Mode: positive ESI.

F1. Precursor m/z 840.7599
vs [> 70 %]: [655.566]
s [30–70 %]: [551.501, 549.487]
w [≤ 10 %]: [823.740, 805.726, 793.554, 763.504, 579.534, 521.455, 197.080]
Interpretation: No annotation. tR 9.4 min.

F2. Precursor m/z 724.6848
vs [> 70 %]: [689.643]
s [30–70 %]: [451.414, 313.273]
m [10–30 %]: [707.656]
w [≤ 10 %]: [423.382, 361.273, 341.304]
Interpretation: diacylglycerol; DG 16:0_26:1; C45H86O5; [M+NH4]+. Double-bond positions are not determined. tR 9.5 min.
Assigned peaks: 707.656: C45H87O5+ loss of NH3; 689.643: C45H85O4+ loss of H2O + NH3; 451.414: C29H55O3+; 423.382: C27H51O3+; 361.273: C23H37O3+; 341.304: C21H41O3+; 313.273: C19H37O3+

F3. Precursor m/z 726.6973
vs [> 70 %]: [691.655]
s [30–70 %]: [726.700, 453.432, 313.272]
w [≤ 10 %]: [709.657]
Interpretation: DG 16:0_26:0, C45H88O5, [M+NH4]+; diacylglycerol by its class-specific fragments. tR 9.9 min.
Assigned peaks: 726.700: C45H92NO5+ (precursor); 453.432: C29H57O3+

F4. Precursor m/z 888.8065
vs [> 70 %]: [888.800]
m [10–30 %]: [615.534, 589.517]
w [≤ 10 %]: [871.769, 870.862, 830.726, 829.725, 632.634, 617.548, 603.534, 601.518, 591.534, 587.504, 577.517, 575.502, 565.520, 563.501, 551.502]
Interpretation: The ion is C56H106NO6+. tR 10.5 min.
Assigned peaks: 888.800: C56H106NO6+ (precursor); 830.726: C52H96NO6+ loss of C4H10; 829.725: C53H97O6+ loss of C3H9N; 632.634: C42H82NO2+; 617.548: C40H73O4+; 615.534: C40H71O4+; 603.534: C39H71O4+; 601.518: C39H69O4+; 591.534: C38H71O4+; 589.517: C38H69O4+; 587.504: C38H67O4+; 577.517: C37H69O4+; 575.502: C37H67O4+; 565.520: C36H69O4+; 563.501: C36H67O4+; 551.502: C35H67O4+

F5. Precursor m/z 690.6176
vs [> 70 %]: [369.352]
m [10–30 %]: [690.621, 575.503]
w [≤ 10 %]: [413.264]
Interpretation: Level 3: CE 20:4 | C47H76O2 | [M+NH4]+. Double-bond position and branching are not determined. tR 10.6 min.
Assigned peaks: 690.621: C47H80NO2+ (precursor); 369.352: C27H45+

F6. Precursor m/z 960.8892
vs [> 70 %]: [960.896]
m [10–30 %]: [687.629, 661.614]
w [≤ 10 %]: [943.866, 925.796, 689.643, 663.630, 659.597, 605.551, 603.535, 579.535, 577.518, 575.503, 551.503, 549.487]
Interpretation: Best ion formula, uncertain: C61H118NO6+. tR 11.3 min.
Assigned peaks: 960.896: C61H118NO6+ (precursor); 943.866: C61H115O6+ loss of NH3; 689.643: C45H85O4+; 687.629: C45H83O4+; 663.630: C43H83O4+; 661.614: C43H81O4+; 659.597: C43H79O4+; 605.551: C39H73O4+; 603.535: C39H71O4+; 579.535: C37H71O4+; 577.518: C37H69O4+; 575.503: C37H67O4+; 551.503: C35H67O4+; 549.487: C35H65O4+

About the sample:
Organism: Mus musculus
Sample metadata: genotype: wild type; treatment: BSA (control); method: QTOF positive mode; material: macrophages
Project: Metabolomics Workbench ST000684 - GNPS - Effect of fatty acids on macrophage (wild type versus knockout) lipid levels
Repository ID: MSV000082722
